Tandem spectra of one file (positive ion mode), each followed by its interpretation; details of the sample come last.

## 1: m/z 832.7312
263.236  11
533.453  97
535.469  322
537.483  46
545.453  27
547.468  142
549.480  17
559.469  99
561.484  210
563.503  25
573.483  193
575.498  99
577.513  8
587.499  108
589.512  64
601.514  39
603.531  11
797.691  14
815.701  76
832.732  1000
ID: The ion is C52H98NO6+. Elutes at 10.1 min.
Peaks: 533.453 C34H61O4+; 535.469 C34H63O4+; 545.453 C35H61O4+; 547.468 C35H63O4+; 559.469 C36H63O4+; 561.484 C36H65O4+; 563.503 C36H67O4+; 587.499 C38H67O4+; 601.514 C39H69O4+; 832.732 C52H98NO6+ (precursor)

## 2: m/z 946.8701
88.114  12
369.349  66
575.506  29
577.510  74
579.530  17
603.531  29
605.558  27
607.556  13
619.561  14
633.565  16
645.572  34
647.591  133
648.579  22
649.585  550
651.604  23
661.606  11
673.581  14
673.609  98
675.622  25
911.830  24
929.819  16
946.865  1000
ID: [M+NH4]+ of TG 57:2, C60H112O6 (rule-based lipid annotation). Elutes at 11.3 min.
Peaks: 369.349 C27H45+; 575.506 C37H67O4+; 603.531 C39H71O4+; 673.609 C44H81O4+

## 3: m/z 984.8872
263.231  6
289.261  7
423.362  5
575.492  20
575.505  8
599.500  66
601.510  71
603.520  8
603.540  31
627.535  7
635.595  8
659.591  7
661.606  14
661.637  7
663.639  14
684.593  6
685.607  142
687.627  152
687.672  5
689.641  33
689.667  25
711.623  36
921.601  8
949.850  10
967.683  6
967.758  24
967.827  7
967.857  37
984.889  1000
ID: The ion is C63H118NO6+. Elutes at 11.3 min.
Peaks: 575.492 C36H65NO4+•; 575.505 C37H67O4+; 599.500 C39H67O4+; 601.510 C38H67NO4+•; 627.535 C41H71O4+; 635.595 C41H79O4+; 663.639 C47H83O+; 685.607 C45H81O4+; 687.627 C45H83O4+; 689.641 C45H85O4+; 711.623 C47H83O4+; 984.889 C63H118NO6+ (precursor)

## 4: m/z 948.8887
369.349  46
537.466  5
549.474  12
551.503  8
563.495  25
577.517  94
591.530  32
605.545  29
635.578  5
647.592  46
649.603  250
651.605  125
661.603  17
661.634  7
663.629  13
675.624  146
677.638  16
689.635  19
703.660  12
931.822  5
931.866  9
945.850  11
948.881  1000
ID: Level 4: C60H118NO6+. Elutes at 11.5 min.
Peaks: 369.349 C27H45+; 577.517 C37H69O4+; 591.530 C38H71O4+; 605.545 C39H73O4+; 647.592 C42H79O4+; 663.629 C43H83O4+; 675.624 C44H83O4+; 703.660 C46H87O4+

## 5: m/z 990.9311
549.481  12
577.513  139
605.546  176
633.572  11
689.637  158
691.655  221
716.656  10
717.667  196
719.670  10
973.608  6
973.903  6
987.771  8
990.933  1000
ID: Precursor ion composition C63H124NO6+; no structure assigned. Elutes at 12.0 min.
Peaks: 605.546 C39H73O4+; 691.655 C45H87O4+; 717.667 C46H87NO4+•; 990.933 C63H124NO6+ (precursor)

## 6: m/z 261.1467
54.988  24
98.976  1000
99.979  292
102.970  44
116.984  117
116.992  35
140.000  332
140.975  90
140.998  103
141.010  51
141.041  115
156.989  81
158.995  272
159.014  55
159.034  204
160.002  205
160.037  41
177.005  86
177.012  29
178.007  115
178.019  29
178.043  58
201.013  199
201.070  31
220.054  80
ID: No confident match or formula. Elutes at 11.9 min.

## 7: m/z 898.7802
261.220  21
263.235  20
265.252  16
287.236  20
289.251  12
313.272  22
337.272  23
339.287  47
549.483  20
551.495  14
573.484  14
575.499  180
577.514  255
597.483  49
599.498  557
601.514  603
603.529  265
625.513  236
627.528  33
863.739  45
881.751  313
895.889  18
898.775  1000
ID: Precursor ion composition C57H104NO6+; no structure assigned. Elutes at 10.3 min.
Peaks: 339.287 C21H39O3+; 575.499 C37H67O4+; 577.514 C37H69O4+; 898.775 C57H104NO6+ (precursor)

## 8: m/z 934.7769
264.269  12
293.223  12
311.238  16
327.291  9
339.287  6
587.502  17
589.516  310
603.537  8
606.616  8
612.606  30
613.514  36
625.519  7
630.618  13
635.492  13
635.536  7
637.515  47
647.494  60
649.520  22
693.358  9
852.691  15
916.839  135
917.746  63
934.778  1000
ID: Ion C60H104NO6+, likely [M+NH4]+ of C60H100O6; structure open. Elutes at 10.3 min.
Peaks: 311.238 C22H31O+; 587.502 C38H67O4+; 589.516 C38H69O4+; 612.606 C42H78NO+; 613.514 C40H69O4+; 630.618 C42H80NO2+; 637.515 C42H69O4+; 647.494 C42H65NO4+•; 649.520 C43H69O4+; 934.778 C60H104NO6+ (precursor)

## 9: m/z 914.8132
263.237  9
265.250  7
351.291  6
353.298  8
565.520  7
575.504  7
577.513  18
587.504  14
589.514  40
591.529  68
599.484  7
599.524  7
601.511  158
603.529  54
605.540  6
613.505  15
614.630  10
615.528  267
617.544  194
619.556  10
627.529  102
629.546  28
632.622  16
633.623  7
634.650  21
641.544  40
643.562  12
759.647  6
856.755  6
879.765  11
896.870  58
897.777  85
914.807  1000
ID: The ion is best explained as C58H108NO6+. Elutes at 10.6 min.
Peaks: 587.504 C38H67O4+; 629.546 C41H73O4+; 634.650 C42H84NO2+; 643.562 C42H75O4+; 914.807 C58H108NO6+ (precursor)

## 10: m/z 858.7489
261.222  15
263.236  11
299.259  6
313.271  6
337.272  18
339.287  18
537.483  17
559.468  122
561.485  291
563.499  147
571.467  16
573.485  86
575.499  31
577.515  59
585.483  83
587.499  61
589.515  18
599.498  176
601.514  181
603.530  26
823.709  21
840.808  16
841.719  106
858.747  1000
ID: The ion is C54H100NO6+. Elutes at 10.2 min.
Peaks: 261.222 C18H29O+; 337.272 C21H37O3+; 339.287 C21H39O3+; 537.483 C34H65O4+; 559.468 C36H63O4+; 561.485 C36H65O4+; 573.485 C37H65O4+; 575.499 C37H67O4+; 577.515 C37H69O4+; 585.483 C38H65O4+; 587.499 C38H67O4+; 589.515 C38H69O4+; 599.498 C39H67O4+; 603.530 C39H71O4+; 858.747 C54H100NO6+ (precursor)

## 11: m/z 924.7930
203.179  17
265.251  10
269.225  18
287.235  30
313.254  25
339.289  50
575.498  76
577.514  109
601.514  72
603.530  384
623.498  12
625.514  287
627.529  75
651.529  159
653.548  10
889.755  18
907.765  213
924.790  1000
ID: Level 4: C59H106NO6+. Elutes at 10.4 min.
Peaks: 203.179 C15H23+; 269.225 C20H29+; 287.235 C20H31O+; 313.254 C22H33O+; 339.289 C21H39O3+; 577.514 C37H69O4+; 601.514 C39H69O4+; 603.530 C39H71O4+; 625.514 C41H69O4+; 924.790 C59H106NO6+ (precursor)

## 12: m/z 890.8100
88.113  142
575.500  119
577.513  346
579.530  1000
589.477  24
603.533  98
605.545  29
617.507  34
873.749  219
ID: The ion is C56H108NO6+. Elutes at 10.2 min.
Peaks: 575.500 C37H67O4+; 579.530 C37H71O4+; 603.533 C39H71O4+

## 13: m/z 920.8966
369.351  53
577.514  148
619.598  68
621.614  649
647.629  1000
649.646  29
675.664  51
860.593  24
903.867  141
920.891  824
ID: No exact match. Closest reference: TG O-58:2 ([M+NH4]+ 946.9161), shifted by -26.0157 (-C2H2). So [M+NH4]+ of C59H114O5. Reads as C2H2 fewer. Treat the relationship as a lead only. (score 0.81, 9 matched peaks). Elutes at 11.9 min.
Peaks: 647.629 C43H83O3+; 903.867 C59H115O5+ (NH3 lost); 920.891 C59H118NO5+ (precursor)

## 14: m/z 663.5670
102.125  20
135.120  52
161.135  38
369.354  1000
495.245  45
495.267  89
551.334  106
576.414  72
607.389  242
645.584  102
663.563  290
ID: The ion is C45H75O3+. Another ion of the same compound would help confirm this. Elutes at 10.1 min.
Peaks: 369.354 C27H45+; 663.563 C45H75O3+ (precursor)

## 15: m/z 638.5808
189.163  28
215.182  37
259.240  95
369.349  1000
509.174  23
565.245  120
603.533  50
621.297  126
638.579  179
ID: [M+NH4]+ of CE 16:2, C43H72O2 (rule-based lipid annotation). The chain is known only by its carbons and double bonds. Elutes at 10.6 min.
Peaks: 369.349 C27H45+

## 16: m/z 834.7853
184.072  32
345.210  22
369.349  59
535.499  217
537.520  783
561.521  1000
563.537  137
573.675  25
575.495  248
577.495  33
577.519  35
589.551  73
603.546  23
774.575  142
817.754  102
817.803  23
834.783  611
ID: Level 3: C53H100O5 | [M+NH4]+ | TG O-50:2 or isomer. Only the total of carbons and double bonds is known. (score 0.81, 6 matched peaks). Elutes at 10.8 min.
Peaks: 537.520 C35H69O3+; 561.521 C37H69O3+; 834.783 C53H104NO5+ (precursor)

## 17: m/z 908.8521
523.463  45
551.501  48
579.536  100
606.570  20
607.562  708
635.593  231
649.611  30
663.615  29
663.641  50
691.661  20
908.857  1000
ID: Best ion formula, uncertain: C57H114NO6+. Elutes at 11.4 min.
Peaks: 551.501 C35H67O4+; 579.536 C37H71O4+; 607.562 C39H75O4+; 635.593 C41H79O4+; 649.611 C42H81O4+; 908.857 C57H114NO6+ (precursor)

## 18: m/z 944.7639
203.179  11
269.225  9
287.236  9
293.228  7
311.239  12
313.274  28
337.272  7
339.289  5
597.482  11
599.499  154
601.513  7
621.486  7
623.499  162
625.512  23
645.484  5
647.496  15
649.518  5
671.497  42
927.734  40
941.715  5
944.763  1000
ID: The ion is C61H102NO6+. Likely class: Glycerolipids. Elutes at 10.1 min.
Peaks: 203.179 C15H23+; 269.225 C20H29+; 287.236 C20H31O+; 293.228 C22H29+; 311.239 C22H31O+; 313.274 C19H37O3+; 337.272 C21H37O3+; 599.499 C39H67O4+; 621.486 C41H65O4+; 623.499 C41H67O4+; 944.763 C61H102NO6+ (precursor)

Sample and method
Source: Homo sapiens
This injection: time: visit 1; clinical group: metabolic syndrome; material: plasma
Data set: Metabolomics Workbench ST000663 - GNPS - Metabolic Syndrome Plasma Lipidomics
